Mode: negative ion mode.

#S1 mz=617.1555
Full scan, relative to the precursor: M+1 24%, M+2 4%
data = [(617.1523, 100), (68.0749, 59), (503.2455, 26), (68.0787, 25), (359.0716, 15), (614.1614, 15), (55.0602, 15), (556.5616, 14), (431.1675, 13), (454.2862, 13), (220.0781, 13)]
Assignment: No annotation. tR 13.2 min. Collision energy 30.

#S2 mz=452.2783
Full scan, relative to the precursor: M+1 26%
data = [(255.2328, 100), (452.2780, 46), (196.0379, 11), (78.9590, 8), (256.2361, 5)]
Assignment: Lipid: LPE 16:0 (C21H44NO7P, [M-H]-). Branching and the place of the chain on the backbone are not determined. tR 13.3 min. Collision energy 30.
Assigned peaks: m/z 78.9590 O3P- | m/z 196.0379 C5H11NO5P- | m/z 255.2328 C16H31O2- | m/z 452.2780 C21H43NO7P- (precursor)

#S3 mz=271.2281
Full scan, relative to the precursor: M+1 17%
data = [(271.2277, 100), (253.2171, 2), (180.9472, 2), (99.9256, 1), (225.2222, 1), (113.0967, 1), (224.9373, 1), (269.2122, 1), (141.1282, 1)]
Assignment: Ion formula C16H31O3-; adduct and structure open. Class: Fatty Acyls. Estimated probability 0.99. tR 13.3 min. Collision energy 30.
Assigned peaks: m/z 113.0967 C7H13O- | m/z 141.1282 C9H17O- | m/z 225.2222 C15H29O- | m/z 253.2171 C16H29O2- | m/z 271.2277 C16H31O3- (precursor)

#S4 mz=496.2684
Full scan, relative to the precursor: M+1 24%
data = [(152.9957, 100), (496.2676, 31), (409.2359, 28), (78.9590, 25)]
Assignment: C22H44NO9P, seen as [M-H]-: LPS 16:0. Class: lysophosphatidylserine. tR 13.4 min. Collision energy 30.
Assigned peaks: m/z 78.9590 O3P- | m/z 152.9957 C3H6O5P- | m/z 409.2359 C19H38O7P- | m/z 496.2676 C22H43NO9P- (precursor)

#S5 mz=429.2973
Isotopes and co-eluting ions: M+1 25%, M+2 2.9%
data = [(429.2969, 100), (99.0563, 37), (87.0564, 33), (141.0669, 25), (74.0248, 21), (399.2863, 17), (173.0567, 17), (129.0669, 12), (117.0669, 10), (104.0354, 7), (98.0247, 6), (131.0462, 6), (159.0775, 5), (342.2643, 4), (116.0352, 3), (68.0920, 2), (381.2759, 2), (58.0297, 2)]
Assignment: C22H41N2O6-; most likely C22H42N2O6 as [M-H]-. No structure assigned. Class: Carboxylic acids and derivatives. Estimated probability 1.00. tR 13.4 min. Collision energy 30.
Ranked candidates for C22H42N2O6 [M-H]-: N-3-hydroxy-13-methyl-hexadecanoyl glycyl-serine, CC(C)CCCCCCCCCCCC(O)CC(=O)NCC(=O)NC(CO)C(=O)O, p=24% | CCCCCCCCCCCCCCC(O)CC(=O)NCC(=O)NC(CO)C(=O)O (in silico), p=8% | not listed, p=68%
Assigned peaks: m/z 58.0297 C2H4NO- | m/z 74.0248 C2H4NO2- | m/z 87.0564 C3H7N2O- | m/z 98.0247 C4H4NO2- | m/z 99.0563 C4H7N2O- | m/z 104.0354 C3H6NO3- | m/z 116.0352 C4H6NO3- | m/z 117.0669 C4H9N2O2- | m/z 129.0669 C5H9N2O2- | m/z 131.0462 C4H7N2O3- | m/z 141.0669 C6H9N2O2- | m/z 159.0775 C6H11N2O3- | m/z 173.0567 C6H9N2O4- | m/z 342.2643 C19H36NO4- | m/z 381.2759 C21H37N2O4- | m/z 399.2863 C21H39N2O5- | m/z 429.2969 C22H41N2O6- (precursor)

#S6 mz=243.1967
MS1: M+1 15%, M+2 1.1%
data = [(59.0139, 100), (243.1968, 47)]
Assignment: C14H27O3-; most likely C14H28O3 as [M-H]-. No structure assigned. Estimated probability 0.97. tR 13.5 min. Collision energy 30.
Ranked candidates for C14H28O3 [M-H]-: hydroxytetradecanoate, CCCCCCCCCCCC(O)CC(=O)O, p=21% | not listed, p=79%
Assigned peaks: m/z 59.0139 C2H3O2- | m/z 243.1968 C14H27O3- (precursor)

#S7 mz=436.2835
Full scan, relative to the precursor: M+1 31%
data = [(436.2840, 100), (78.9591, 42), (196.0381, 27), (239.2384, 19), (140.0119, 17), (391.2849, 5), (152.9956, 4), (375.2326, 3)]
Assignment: Ion formula C21H43NO6P-; adduct and structure open. Class: Glycerophospholipids. Estimated probability 1.00. tR 13.5 min. Collision energy 30.
Assigned peaks: m/z 78.9591 O3P- | m/z 140.0119 C2H7NO4P- | m/z 152.9956 C3H6O5P- | m/z 196.0381 C5H11NO5P- | m/z 239.2384 C16H31O- | m/z 436.2840 C21H43NO6P- (precursor)

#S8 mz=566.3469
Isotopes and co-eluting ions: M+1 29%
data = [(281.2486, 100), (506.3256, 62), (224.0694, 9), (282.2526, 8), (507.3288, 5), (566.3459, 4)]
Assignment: Lipid: LPC 18:1 (C26H52NO7P, [M+HCOO]-). Double-bond position and branching are not determined. tR 13.5 min. Collision energy 30.
Assigned peaks: m/z 224.0694 C7H15NO5P- | m/z 281.2486 C18H33O2- | m/z 506.3256 C25H49NO7P- | m/z 566.3459 C27H53NO9P- (precursor)

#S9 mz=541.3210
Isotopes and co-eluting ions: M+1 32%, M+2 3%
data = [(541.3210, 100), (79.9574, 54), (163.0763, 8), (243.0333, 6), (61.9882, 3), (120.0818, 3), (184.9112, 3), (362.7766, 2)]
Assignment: C29H49O7S-; most likely C29H50O7S as [M-H]-. No structure assigned. Class: Prenol lipids. Estimated probability 0.93. tR 13.5 min. Collision energy 30.
Assigned peaks: m/z 163.0763 C10H11O2- | m/z 243.0333 C10H11O5S- | m/z 541.3210 C29H49O7S- (precursor)

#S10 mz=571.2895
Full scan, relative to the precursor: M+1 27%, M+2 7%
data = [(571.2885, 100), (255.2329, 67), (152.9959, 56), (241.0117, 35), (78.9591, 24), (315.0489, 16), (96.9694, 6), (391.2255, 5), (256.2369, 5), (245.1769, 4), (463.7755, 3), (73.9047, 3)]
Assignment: Fragments are those of a lysophosphatidylinositol. Mass fits LPI 16:0, C25H49O12P, as [M-H]-. tR 13.7 min. Collision energy 30.
Assigned peaks: m/z 78.9591 O3P- | m/z 96.9694 H2O4P- | m/z 152.9959 C3H6O5P- | m/z 241.0117 C6H10O8P- | m/z 245.1769 C13H25O4- | m/z 255.2329 C16H31O2- | m/z 315.0489 C9H16O10P- | m/z 391.2255 C19H36O6P- | m/z 571.2885 C25H48O12P- (precursor)

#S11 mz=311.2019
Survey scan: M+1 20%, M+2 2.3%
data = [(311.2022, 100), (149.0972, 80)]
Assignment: C21H27O2-; most likely C21H28O2 as [M-H]-. No structure assigned. Class: Benzene and substituted derivatives. Estimated probability 1.00. tR 13.8 min. Collision energy 30.
Ranked candidates for C21H28O2 [M-H]-: 4-tert-butyl-2-[(5-tert-butyl-2-hydroxyphenyl)methyl]phenol, CC(C)(C)c1ccc(O)c(Cc2cc(C(C)(C)C)ccc2O)c1, p=13% | Cc1ccc(C(C)C)c(O)c1Cc1c(C)ccc(C(C)C)c1O, p=9% | 2-tert-butyl-6-[(3-tert-butyl-2-hydroxyphenyl)methyl]phenol, CC(C)(C)c1cccc(Cc2cccc(C(C)(C)C)c2O)c1O, p=5% | 4-butan-2-yl-2-[(5-butan-2-yl-2-hydroxyphenyl)methyl]phenol, CCC(C)c1ccc(O)c(Cc2cc(C(C)CC)ccc2O)c1, p=4% | Cc1cc(Cc2cc(C)c(C(C)C)cc2O)c(O)cc1C(C)C, p=3% | not listed, p=66%
Assigned peaks: m/z 149.0972 C10H13O- | m/z 311.2022 C21H27O2- (precursor)

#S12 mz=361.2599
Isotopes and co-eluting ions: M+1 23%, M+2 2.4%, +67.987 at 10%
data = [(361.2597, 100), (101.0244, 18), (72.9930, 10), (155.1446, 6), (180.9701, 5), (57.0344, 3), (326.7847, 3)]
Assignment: C19H37O6-; most likely C19H38O6 as [M-H]-. No structure assigned. Class: Carboxylic acids and derivatives. Estimated probability 0.96. tR 13.9 min. Collision energy 30.
Ranked candidates for C19H38O6 [M-H]-: 2-[2-[2-(2-undecoxyethoxy)ethoxy]ethoxy]acetic acid, CCCCCCCCCCCOCCOCCOCCOCC(=O)O, p=15% | CCCCCCCCCCOCCCOCCOCCOCC(=O)O (in silico), p=14% | not listed, p=71%
Assigned peaks: m/z 57.0344 C3H5O- | m/z 72.9930 C2HO3- | m/z 101.0244 C4H5O3- | m/z 155.1446 C10H19O- | m/z 361.2597 C19H37O6- (precursor)

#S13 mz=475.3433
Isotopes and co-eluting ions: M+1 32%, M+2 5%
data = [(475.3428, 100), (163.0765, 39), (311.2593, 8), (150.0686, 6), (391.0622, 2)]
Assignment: Ion formula C29H47O5-; adduct and structure open. Class: Prenol lipids. Estimated probability 1.00. tR 13.9 min. Collision energy 30.
Assigned peaks: m/z 150.0686 C9H10O2-• | m/z 163.0765 C10H11O2- | m/z 311.2593 C19H35O3- | m/z 475.3428 C29H47O5- (precursor)

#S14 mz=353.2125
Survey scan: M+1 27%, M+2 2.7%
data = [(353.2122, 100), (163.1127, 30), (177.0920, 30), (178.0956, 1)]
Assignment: C23H29O3-; most likely C23H30O3 as [M-H]-. No structure assigned. Class: Benzene and substituted derivatives. Estimated probability 1.00. tR 13.9 min. Collision energy 30.
Ranked candidates for C23H30O3 [M-H]-: Cc1cc(Cc2cc(C)cc(C(C)(C)C=O)c2O)c(O)c(C(C)(C)C)c1 (in silico), p=10% | Cc1cc(C(C)(C)C)cc(Cc2cc(C(C)(C)C)cc(C=O)c2O)c1O, p=9% | Cc1cc(Cc2cc(C=O)cc(C(C)(C)C)c2O)c(O)c(C(C)(C)C)c1 (in silico), p=4% | bis(3-tert-butyl-2-hydroxy-5-methylphenyl)methanone, Cc1cc(C(=O)c2cc(C)cc(C(C)(C)C)c2O)c(O)c(C(C)(C)C)c1, p=3% | not listed, p=74%
Assigned peaks: m/z 163.1127 C11H15O- | m/z 177.0920 C11H13O2- | m/z 353.2122 C23H29O3- (precursor)

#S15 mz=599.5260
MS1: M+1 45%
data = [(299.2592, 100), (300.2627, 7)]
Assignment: Ion formula probably C36H71O6-. Estimated probability 0.60. tR 13.9 min. Collision energy 30.
Assigned peaks: m/z 299.2592 C18H35O3-

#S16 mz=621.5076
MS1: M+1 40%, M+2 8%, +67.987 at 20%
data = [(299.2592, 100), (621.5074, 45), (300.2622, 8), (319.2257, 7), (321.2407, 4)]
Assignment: Ion formula C36H70NaO6-; adduct and structure open. Another ion of the same compound would help confirm this. Estimated probability 0.97. tR 13.9 min. Collision energy 30.
Assigned peaks: m/z 299.2592 C18H35O3- | m/z 319.2257 C18H32NaO3- | m/z 321.2407 C18H34NaO3- | m/z 621.5074 C36H70NaO6- (precursor)

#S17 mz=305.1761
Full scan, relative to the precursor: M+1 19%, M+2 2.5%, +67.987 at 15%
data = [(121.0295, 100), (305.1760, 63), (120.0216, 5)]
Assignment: C18H25O4-; most likely C18H26O4 as [M-H]-. No structure assigned. Class: Benzene and substituted derivatives. Estimated probability 0.98. tR 14.2 min. Collision energy 30.
Ranked candidates for C18H26O4 [M-H]-: 4-(8-methylnonoxycarbonyl)benzoic acid, CC(C)CCCCCCCOC(=O)c1ccc(C(=O)O)cc1, p=10% | 4-(2-propylheptoxycarbonyl)benzoic acid, CCCCCC(CCC)COC(=O)c1ccc(C(=O)O)cc1, p=5% | not listed, p=85%
Assigned peaks: m/z 121.0295 C7H5O2- | m/z 305.1760 C18H25O4- (precursor)

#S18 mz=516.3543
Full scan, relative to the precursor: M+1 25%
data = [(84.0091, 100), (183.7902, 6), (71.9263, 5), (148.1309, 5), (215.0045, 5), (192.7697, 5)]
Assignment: Not annotated. tR 14.2 min. Collision energy 30.

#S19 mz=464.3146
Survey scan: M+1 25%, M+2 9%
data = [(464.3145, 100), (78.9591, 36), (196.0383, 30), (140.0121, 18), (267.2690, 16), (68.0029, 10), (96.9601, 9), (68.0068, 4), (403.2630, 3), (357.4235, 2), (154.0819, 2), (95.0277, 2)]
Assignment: Ion formula C23H47NO6P-; adduct and structure open. Class: Glycerophospholipids. Estimated probability 1.00. tR 14.3 min. Collision energy 30.
Assigned peaks: m/z 78.9591 O3P- | m/z 140.0121 C2H7NO4P- | m/z 196.0383 C5H11NO5P- | m/z 267.2690 C18H35O- | m/z 403.2630 C21H40O5P- | m/z 464.3145 C23H47NO6P- (precursor)

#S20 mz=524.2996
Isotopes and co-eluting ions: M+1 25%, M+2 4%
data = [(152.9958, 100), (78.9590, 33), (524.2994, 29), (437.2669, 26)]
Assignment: Lipid LPS 18:0 (C24H48NO9P, [M-H]-), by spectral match. Belongs to lysophosphatidylserine. tR 14.3 min. Collision energy 30.
Assigned peaks: m/z 78.9590 O3P- | m/z 152.9958 C3H6O5P- | m/z 437.2669 C21H42O7P- | m/z 524.2994 C24H47NO9P- (precursor)

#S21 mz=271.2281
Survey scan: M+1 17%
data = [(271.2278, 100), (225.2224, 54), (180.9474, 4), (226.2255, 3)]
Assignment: Ion formula C16H31O3-; adduct and structure open. Class: Fatty Acyls. Estimated probability 1.00. tR 14.4 min. Collision energy 30.
Assigned peaks: m/z 225.2224 C15H29O- | m/z 271.2278 C16H31O3- (precursor)

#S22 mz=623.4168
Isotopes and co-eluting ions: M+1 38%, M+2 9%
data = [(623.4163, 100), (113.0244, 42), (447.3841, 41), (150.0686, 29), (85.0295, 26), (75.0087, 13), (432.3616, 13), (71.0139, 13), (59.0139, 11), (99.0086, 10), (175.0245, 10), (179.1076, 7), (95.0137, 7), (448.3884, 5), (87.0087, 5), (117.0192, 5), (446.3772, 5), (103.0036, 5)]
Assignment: Ion formula C35H59O9-; adduct and structure open. Class: Prenol lipids. Estimated probability 0.99. tR 14.4 min. Collision energy 30.
Assigned peaks: m/z 59.0139 C2H3O2- | m/z 71.0139 C3H3O2- | m/z 75.0087 C2H3O3- | m/z 85.0295 C4H5O2- | m/z 87.0087 C3H3O3- | m/z 95.0137 C5H3O2- | m/z 99.0086 C4H3O3- | m/z 103.0036 C3H3O4- | m/z 113.0244 C5H5O3- | m/z 117.0192 C4H5O4- | m/z 150.0686 C9H10O2-• | m/z 175.0245 C6H7O6- | m/z 179.1076 C11H15O2- | m/z 432.3616 C28H48O3-• | m/z 446.3772 C29H50O3-• | m/z 447.3841 C29H51O3- | m/z 623.4163 C35H59O9- (precursor)

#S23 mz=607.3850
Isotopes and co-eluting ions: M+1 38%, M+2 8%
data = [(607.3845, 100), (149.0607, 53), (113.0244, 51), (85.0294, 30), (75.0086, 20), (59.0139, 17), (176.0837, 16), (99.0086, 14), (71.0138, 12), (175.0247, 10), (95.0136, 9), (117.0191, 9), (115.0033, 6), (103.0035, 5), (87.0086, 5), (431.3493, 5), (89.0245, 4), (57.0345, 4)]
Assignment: C34H55O9-; most likely C34H56O9 as [M-H]-. No structure assigned. Estimated probability 0.98. tR 14.7 min. Collision energy 30.
Assigned peaks: m/z 57.0345 C3H5O- | m/z 59.0139 C2H3O2- | m/z 71.0138 C3H3O2- | m/z 75.0086 C2H3O3- | m/z 85.0294 C4H5O2- | m/z 87.0086 C3H3O3- | m/z 89.0245 C3H5O3- | m/z 95.0136 C5H3O2- | m/z 99.0086 C4H3O3- | m/z 103.0035 C3H3O4- | m/z 113.0244 C5H5O3- | m/z 115.0033 C4H3O4- | m/z 117.0191 C4H5O4- | m/z 149.0607 C9H9O2- | m/z 175.0247 C6H7O6- | m/z 176.0837 C11H12O2-• | m/z 607.3845 C34H55O9- (precursor)

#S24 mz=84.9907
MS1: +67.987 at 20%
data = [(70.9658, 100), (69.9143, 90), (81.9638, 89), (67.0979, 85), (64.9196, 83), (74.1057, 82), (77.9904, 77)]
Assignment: Not annotated. tR 14.9 min. Collision energy 30.

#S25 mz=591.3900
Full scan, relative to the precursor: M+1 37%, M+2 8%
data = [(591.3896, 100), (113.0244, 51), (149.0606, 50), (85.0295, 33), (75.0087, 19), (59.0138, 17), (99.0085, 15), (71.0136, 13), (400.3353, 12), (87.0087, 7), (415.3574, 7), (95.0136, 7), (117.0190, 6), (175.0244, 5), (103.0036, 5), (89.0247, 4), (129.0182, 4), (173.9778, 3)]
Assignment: C34H55O8-; most likely C34H56O8 as [M-H]-. No structure assigned. Class: Prenol lipids. Estimated probability 0.97. tR 16.1 min. Collision energy 30.
Ranked candidates for C34H56O8 [M-H]-: Cc1c(OC2OC(C(=O)O)C(O)C(O)C2O)cc2c(c1C)OC(C)(CCCC(C)CCCC(C)CCCC(C)C)CC2 (in silico), p=15% | not listed, p=85%
Assigned peaks: m/z 59.0138 C2H3O2- | m/z 71.0136 C3H3O2- | m/z 75.0087 C2H3O3- | m/z 85.0295 C4H5O2- | m/z 87.0087 C3H3O3- | m/z 89.0247 C3H5O3- | m/z 95.0136 C5H3O2- | m/z 99.0085 C4H3O3- | m/z 103.0036 C3H3O4- | m/z 113.0244 C5H5O3- | m/z 117.0190 C4H5O4- | m/z 149.0606 C9H9O2- | m/z 175.0244 C6H7O6- | m/z 400.3353 C27H44O2-• | m/z 415.3574 C28H47O2- | m/z 591.3896 C34H55O8- (precursor)

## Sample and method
Instrument: Thermo Scientific Q Exactive Plus
